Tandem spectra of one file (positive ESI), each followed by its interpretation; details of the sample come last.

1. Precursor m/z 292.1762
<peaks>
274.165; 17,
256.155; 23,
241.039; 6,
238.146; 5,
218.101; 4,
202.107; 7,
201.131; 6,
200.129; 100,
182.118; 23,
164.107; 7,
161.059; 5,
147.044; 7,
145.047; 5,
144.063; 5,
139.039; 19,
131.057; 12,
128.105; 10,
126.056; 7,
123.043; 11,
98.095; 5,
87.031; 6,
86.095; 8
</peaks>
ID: Likely formula C13H25NO6 ([M+H]+, ion C13H26NO6+). RT = 156 s.
Peak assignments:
  274.165: C13H24NO5+
  256.155: C13H22NO4+
  218.101: C9H16NO5+
  202.107: C9H16NO4+
  200.129: C10H18NO3+
  182.118: C10H16NO2+
  164.107: C10H14NO+
  161.059: C10H9O2+
  147.044: C9H7O2+
  139.039: C7H7O3+
  126.056: C6H8NO2+
  123.043: C7H7O2+
  86.095: C5H12N+

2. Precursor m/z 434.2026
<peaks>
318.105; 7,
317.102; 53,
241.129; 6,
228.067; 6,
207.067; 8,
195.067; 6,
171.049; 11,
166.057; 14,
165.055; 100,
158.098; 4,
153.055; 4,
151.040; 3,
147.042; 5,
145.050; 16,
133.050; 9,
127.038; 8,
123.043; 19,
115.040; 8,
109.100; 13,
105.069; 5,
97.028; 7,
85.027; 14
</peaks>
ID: Likely formula C19H28O10 ([M+NH4]+, ion C19H32NO10+). RT = 172 s.
Peak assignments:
  317.102: C17H17O6+
  241.129: C9H21O7+
  171.049: C4H11O7+
  165.055: C9H9O3+
  133.050: C5H9O4+
  127.038: C6H7O3+
  123.043: C7H7O2+
  105.069: C8H9+
  97.028: C5H5O2+
  85.027: C4H5O2+

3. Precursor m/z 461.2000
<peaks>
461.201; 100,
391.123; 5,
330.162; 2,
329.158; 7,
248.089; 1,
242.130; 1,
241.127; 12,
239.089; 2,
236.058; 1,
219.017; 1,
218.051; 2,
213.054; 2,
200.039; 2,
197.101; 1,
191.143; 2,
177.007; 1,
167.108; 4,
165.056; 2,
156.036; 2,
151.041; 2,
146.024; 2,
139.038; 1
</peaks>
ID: Ion formula C19H34NaO11+; adduct and structure open. Class: Fatty Acyls. This ion alone may not settle the call. RT = 173 s.
Peak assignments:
  461.201: precursor
  329.158: C16H25O7+
  241.127: C9H21O7+
  239.089: C10H16NaO5+
  213.054: C13H9O3+
  197.101: C7H17O6+
  191.143: C13H19O+
  139.038: C7H7O3+

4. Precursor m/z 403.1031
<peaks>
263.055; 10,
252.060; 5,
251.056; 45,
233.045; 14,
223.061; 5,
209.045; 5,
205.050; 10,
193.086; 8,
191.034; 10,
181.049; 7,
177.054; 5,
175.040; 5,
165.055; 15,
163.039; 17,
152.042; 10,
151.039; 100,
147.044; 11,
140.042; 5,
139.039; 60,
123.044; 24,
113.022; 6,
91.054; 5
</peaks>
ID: Likely formula C20H18O9 ([M+H]+, ion C20H19O9+). RT = 175 s.
Peak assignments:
  263.055: C13H11O6+
  209.045: C10H9O5+
  205.050: C11H9O4+
  193.086: C11H13O3+
  191.034: C10H7O4+
  181.049: C9H9O4+
  177.054: C10H9O3+
  165.055: C9H9O3+
  163.039: C9H7O3+
  151.039: C8H7O3+
  147.044: C9H7O2+
  139.039: C7H7O3+
  123.044: C7H7O2+
  113.022: C5H5O3+
  91.054: C7H7+
Structure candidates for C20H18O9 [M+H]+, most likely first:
  0.15 O=C1COC(Cc2c(O)cc(O)c3c2OC(c2ccc(O)c(O)c2)C(O)C3)=C1O
  0.10 O=C1COC(Cc2c(O)cc3c(c2O)CC(O)C(c2ccc(O)c(O)c2)O3)=C1O
  0.75 not listed

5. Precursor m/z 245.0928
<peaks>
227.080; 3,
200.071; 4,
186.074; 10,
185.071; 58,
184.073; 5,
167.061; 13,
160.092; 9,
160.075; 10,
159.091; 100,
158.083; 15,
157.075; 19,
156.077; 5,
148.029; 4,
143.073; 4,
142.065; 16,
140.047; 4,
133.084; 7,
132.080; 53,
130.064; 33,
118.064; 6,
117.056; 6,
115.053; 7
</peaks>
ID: Ion formula C13H13N2O3+; adduct and structure open. Class: Indoles and derivatives. RT = 187 s.
Peak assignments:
  185.071: C11H9N2O+
  160.075: C10H10NO+
  159.091: C10H11N2+
  158.083: C10H10N2+•
  157.075: C10H9N2+
  142.065: C10H8N+
  132.080: C9H10N+
  130.064: C9H8N+
  118.064: C8H8N+
  115.053: C9H7+

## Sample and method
Organism: Malus domestica
Mass spectrometer: maXis
Strain: Newtown Pippin
Extract: ethanol-water (9:1)
Method: maXis Impact HD, C18, positive
Material: apple cider
Tags: apple cider
